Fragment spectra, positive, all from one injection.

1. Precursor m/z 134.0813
* 55.0182,"3"
* 56.0498,"9" = C3H6N+ (loss of C2H6O3)
* 70.0653,"28" = C4H8N+ (loss of CH2O2 + H2O)
* 74.0238,"33" = C2H4NO2+ (loss of C3H8O)
* 88.0758,"100" = C4H10NO+ (loss of CH2O2)
* 98.0602,"32" = C5H8NO+ (loss of 2 H2O)
* 116.0707,"17" = C5H10NO2+ (loss of H2O)
* 134.0816,"13" = C5H12NO3+ (precursor)
Which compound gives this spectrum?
Likely formula C5H11NO3 ([M+H]+, ion C5H12NO3+). Confidence 0.99. Elutes at 7.7 min. Energy setting: 30.
Possible structures for C5H11NO3 [M+H]+ (probability): 2-amino-4-hydroxypentanoic acid, CC(O)CC(N)C(=O)O, p=0.48; CCC(O)C(N)C(=O)O, p=0.05; other, p=0.47

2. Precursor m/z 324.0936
* 82.0652,"4" = C5H8N+
* 87.0265,"4" = C4H7S+
* 114.0377,"2"
* 130.0688,"6" = C6H12NS+
* 146.0636,"8" = C6H12NOS+
* 162.0406,"100" = C6H12NS2+
* 324.0931,"15" = C12H22NO5S2+ (precursor)
What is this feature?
Ion formula probably C12H22NO5S2+. Confidence 0.84. Elutes at 7.7 min. Energy setting: 30.

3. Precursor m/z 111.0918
* 70.0653,"19" = C4H8N+ (loss of C2H3N)
* 103.1386,"1"
* 111.0918,"100" = C6H11N2+ (precursor)
What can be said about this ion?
The ion is C6H11N2+. May be an in-source fragment. Confidence 0.94. Elutes at 7.8 min. Energy setting: 30.

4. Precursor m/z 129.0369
* 53.0390,"3"
* 55.0545,"3"
* 57.0450,"3"
* 61.0109,"100" = C2H5S+ (loss of C4H4O)
* 81.0336,"10" = C5H5O+ (loss of CH4S)
* 87.0265,"8" = C4H7S+ (loss of C2H2O)
* 101.0420,"8" = C5H9S+ (loss of CO)
* 111.0916,"3"
* 112.0996,"28"
* 129.0367,"3" = C6H9OS+ (precursor)
Annotation?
The ion is C6H9OS+. Confidence 0.95. Elutes at 7.8 min. Energy setting: 30.
Possible structures (probability): Furfuryl methyl sulfide, CSCc1ccco1 as [M+H]+, p=0.35; 5-methylsulfanylpent-1-yn-3-one, C#CC(=O)CCSC as [M+H]+, p=0.12; 5-methylsulfanylpent-2-enoic acid, CSCCC=CC(=O)O as [M+H-H2O]+, p=0.04; other, p=0.49

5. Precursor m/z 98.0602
* 53.0390,"6" = C4H5+ (loss of CH3NO)
* 55.0182,"20" = C3H3O+ (loss of C2H5N)
* 55.0546,"20" = C4H7+ (loss of HNCO)
* 56.9427,"2"
* 70.0653,"36" = C4H8N+ (loss of CO)
* 72.9372,"2"
* 80.0496,"2" = C5H6N+ (loss of H2O)
* 81.0335,"8" = C5H5O+ (loss of NH3)
* 81.0699,"2"
* 84.0657,"1"
* 98.0602,"100" = C5H8NO+ (precursor)
What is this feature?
The ion is C5H8NO+. May be an in-source fragment. Confidence 1.00. Elutes at 7.8 min. Energy setting: 30.

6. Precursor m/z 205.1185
* 56.0498,"17" = C3H6N+
* 86.0601,"100" = C4H8NO+
* 102.0550,"6" = C4H8NO2+
* 104.0708,"11" = C4H10NO2+
* 170.0455,"2"
* 205.1183,"13" = C8H17N2O4+ (precursor)
Which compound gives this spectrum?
Likely formula C8H16N2O4 ([M+H]+, ion C8H17N2O4+). Confidence 0.88. Elutes at 7.8 min. Energy setting: 30.

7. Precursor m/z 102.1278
* 58.0655,"7" = C3H8N+ (loss of C3H8)
* 60.0812,"1" = C3H10N+ (loss of C3H6)
* 72.0810,"3" = C4H10N+ (loss of C2H6)
* 74.0965,"19" = C4H12N+ (loss of C2H4)
* 102.1279,"100" = C6H16N+ (precursor)
Identity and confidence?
Likely formula C6H15N ([M+H]+, ion C6H16N+). Likely class: Organonitrogen compounds. Confidence 0.92. Elutes at 7.8 min. Energy setting: 30.
Possible structures for C6H15N [M+H]+ (probability): Triethylamine, CCN(CC)CC, p=0.45; other, p=0.55

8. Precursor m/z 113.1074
* 56.0498,"4" = C3H6N+ (loss of C3H7N)
* 58.0654,"6" = C3H8N+ (loss of C3H5N)
* 70.0653,"88" = C4H8N+ (loss of C2H5N)
* 79.9485,"4"
* 96.0810,"76" = C6H10N+ (loss of NH3)
* 113.1074,"100" = C6H13N2+ (precursor)
Which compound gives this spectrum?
The ion is C6H13N2+. Confidence 1.00. Elutes at 7.8 min. Energy setting: 30.

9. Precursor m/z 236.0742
* 97.8734,"9"
* 121.9851,"9"
* 140.9998,"16" = C6H5O2S+ (loss of C6H9N)
* 149.9933,"18"
* 150.9971,"16"
* 190.1263,"11"
* 216.7505,"19"
* 216.7724,"12"
* 219.0474,"100" = C12H11O2S+ (loss of NH3)
Best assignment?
The ion is C12H14NO2S+. Confidence 0.97. Elutes at 7.8 min. Energy setting: 30.

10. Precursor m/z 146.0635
* 55.0545,"72" = C4H7+ (loss of C2H5NOS)
* 61.0109,"63" = C2H5S+ (loss of C4H7NO)
* 65.0057,"15" = CH5OS+ (loss of C5H7N)
* 71.0936,"6"
* 75.0263,"14" = C3H7S+ (loss of C3H5NO)
* 81.0333,"9" = C5H5O+ (loss of CH7NS)
* 82.0652,"63" = C5H8N+ (loss of CH4OS)
* 87.0264,"58" = C4H7S+ (loss of C2H5NO)
* 98.0603,"47" = C5H8NO+ (loss of CH4S)
* 101.0420,"55" = C5H9S+ (loss of CH3NO)
* 129.0363,"11" = C6H9OS+ (loss of NH3)
* 146.0637,"100" = C6H12NOS+ (precursor)
What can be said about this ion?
The ion is C6H12NOS+. Confidence 1.00. Elutes at 7.8 min. Energy setting: 30.

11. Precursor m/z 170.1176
* 55.0546,"33" = C4H7+
* 57.0702,"6" = C4H9+
* 67.0545,"30" = C5H7+
* 69.0335,"5" = C4H5O+
* 79.0542,"27" = C6H7+ (loss of C3H9NO2)
* 81.0697,"15" = C6H9+ (loss of C3H7NO2)
* 83.0856,"71" = C6H11+ (loss of C3H5NO2)
* 86.0599,"13" = C4H8NO+ (loss of C5H8O)
* 92.0491,"7" = C6H6N+ (loss of C3H10O2)
* 93.0576,"4"
* 93.0699,"19" = C7H9+ (loss of C2H7NO2)
* 95.0488,"4"
* 97.1013,"100" = C7H13+ (loss of C2H3NO2)
* 100.0760,"5" = C5H10NO+ (loss of C4H6O)
* 107.0856,"89" = C8H11+ (loss of CH5NO2)
* 109.1010,"17" = C8H13+ (loss of CH3NO2)
* 111.9386,"4"
* 124.0866,"5"
* 124.1123,"49" = C8H14N+ (loss of CH2O2)
* 125.0963,"100" = C8H13O+ (loss of CH3NO)
* 125.1070,"12"
* 135.0807,"40" = C9H11O+ (loss of H2O + NH3)
* 142.1229,"51" = C8H16NO+ (loss of CO)
* 146.9612,"4"
* 152.1067,"4"
* 153.0908,"32" = C9H13O2+ (loss of NH3)
* 170.1173,"92" = C9H16NO2+ (precursor)
Which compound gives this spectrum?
The ion is C9H16NO2+. Confidence 1.00. Elutes at 7.8 min. Energy setting: 30.

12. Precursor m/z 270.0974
* 71.0492,"11" = C4H7O+
* 85.0285,"14" = C4H5O2+
* 124.0394,"100" = C6H6NO2+
* 129.0546,"3"
Best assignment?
The ion is C12H16NO6+. Confidence 0.99. Elutes at 7.8 min. Energy setting: 30.
Possible structures for C12H15NO6 [M+H]+ (probability): CC1OC([n+]2cccc(C(=O)[O-])c2)C(O)C(O)C1O (in silico), p=0.14; CC1OC(OC(=O)c2cccnc2)C(O)C(O)C1O, p=0.07; other, p=0.79

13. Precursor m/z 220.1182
* 55.0545,"4"
* 69.0918,"1"
* 72.0811,"9" = C4H10N+
* 73.0648,"6"
* 84.0445,"22" = C4H6NO+
* 90.0917,"1"
* 95.0494,"1"
* 102.0551,"9" = C4H8NO2+
* 110.0965,"2" = C7H12N+
* 114.0555,"1" = C5H8NO2+
* 130.0500,"16" = C5H8NO3+ (loss of C4H10O2)
* 134.0186,"7"
* 138.0914,"10" = C8H12NO+ (loss of CH6O4)
* 141.0010,"2"
* 142.0024,"1"
* 142.0495,"1"
* 148.0611,"8" = C5H10NO4+ (loss of C4H8O)
* 156.1019,"23" = C8H14NO2+ (loss of CH2O2 + H2O)
* 174.1127,"32" = C8H16NO3+ (loss of CH2O2)
* 184.0972,"37" = C9H14NO3+ (loss of 2 H2O)
* 202.1076,"21" = C9H16NO4+ (loss of H2O)
* 216.8918,"3"
* 220.1182,"100" = C9H18NO5+ (precursor)
What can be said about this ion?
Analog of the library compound (CC(CO)NC(CCC(=O)O)C(=O)O); mass difference +14.0157, +CH2. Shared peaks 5, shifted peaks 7. So [M+H]+ of C9H17NO5. Most simply one more CH2 (methylated form or homolog), position undetermined. The link is tentative. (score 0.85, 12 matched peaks). Elutes at 7.8 min. Energy setting: 30.

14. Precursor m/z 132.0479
* 61.0109,"100" = C2H5S+ (loss of C3H5NO)
* 68.0499,"9" = C4H6N+ (loss of CH4OS)
* 85.0284,"8"
* 132.0480,"9" = C5H10NOS+ (precursor)
What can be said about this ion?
The ion is C5H10NOS+. Confidence 1.00. Elutes at 7.8 min. Energy setting: 30.

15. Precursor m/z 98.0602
* 53.0390,"3" = C4H5+ (loss of CH3NO)
* 55.0182,"37" = C3H3O+ (loss of C2H5N)
* 55.0546,"21" = C4H7+ (loss of HNCO)
* 56.0499,"3" = C3H6N+ (loss of C2H2O)
* 56.9426,"4"
* 60.9728,"2"
* 70.0653,"33" = C4H8N+ (loss of CO)
* 81.0337,"5" = C5H5O+ (loss of NH3)
* 98.0602,"100" = C5H8NO+ (precursor)
Annotation?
The ion is C5H8NO+. Confidence 1.00. Elutes at 7.8 min. Energy setting: 30.

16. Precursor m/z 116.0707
* 55.0182,"8" = C3H3O+ (loss of C2H7NO)
* 70.0653,"100" = C4H8N+ (loss of CH2O2)
* 98.0601,"13" = C5H8NO+ (loss of H2O)
* 116.0709,"35" = C5H10NO2+ (precursor)
Identity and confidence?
The ion is C5H10NO2+. Confidence 1.00. Elutes at 7.8 min. Energy setting: 30.

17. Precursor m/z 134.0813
* 55.0183,"6" = C3H3O+ (loss of C2H9NO2)
* 55.0548,"4"
* 56.0498,"9" = C3H6N+ (loss of C2H6O3)
* 64.0776,"3"
* 70.0653,"25" = C4H8N+ (loss of CH2O2 + H2O)
* 71.0493,"40" = C4H7O+ (loss of CH5NO2)
* 88.0758,"4" = C4H10NO+ (loss of CH2O2)
* 98.0602,"100" = C5H8NO+ (loss of 2 H2O)
* 99.0443,"29" = C5H7O2+ (loss of H2O + NH3)
* 116.0706,"32" = C5H10NO2+ (loss of H2O)
* 134.0816,"32" = C5H12NO3+ (precursor)
Which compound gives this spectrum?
Likely formula C5H11NO3 ([M+H]+, ion C5H12NO3+). Confidence 0.99. Elutes at 7.8 min. Energy setting: 30.
Possible structures for C5H11NO3 [M+H]+ (probability): 5-amino-4-hydroxypentanoic acid, NCC(O)CCC(=O)O, p=0.09; 4-amino-5-hydroxypentanoic acid, NC(CO)CCC(=O)O, p=0.05; other, p=0.86

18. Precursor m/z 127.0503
* 81.0449,"100" = C4H5N2+ (loss of CH2O2)
* 99.0553,"7" = C4H7N2O+ (loss of CO)
* 127.0503,"28" = C5H7N2O2+ (precursor)
What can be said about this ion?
Likely formula C5H6N2O2 ([M+H]+, ion C5H7N2O2+). Confidence 0.97. Elutes at 7.8 min. Energy setting: 30.
Possible structures for C5H6N2O2 [M+H]+ (probability): 4-imidazoleacetic acid, O=C(O)Cc1cnc[nH]1, p=0.14; 1-Imidazoleacetic acid, O=C(O)Cn1ccnc1, p=0.12; other, p=0.74

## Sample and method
Organism: Arabidopsis thaliana
Mass spectrometer: Thermo Q Exactive HF hybrid Orbitrap
Sample: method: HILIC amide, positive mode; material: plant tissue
Project: Arabidopsis Nit1 knockout metabolomics
Repository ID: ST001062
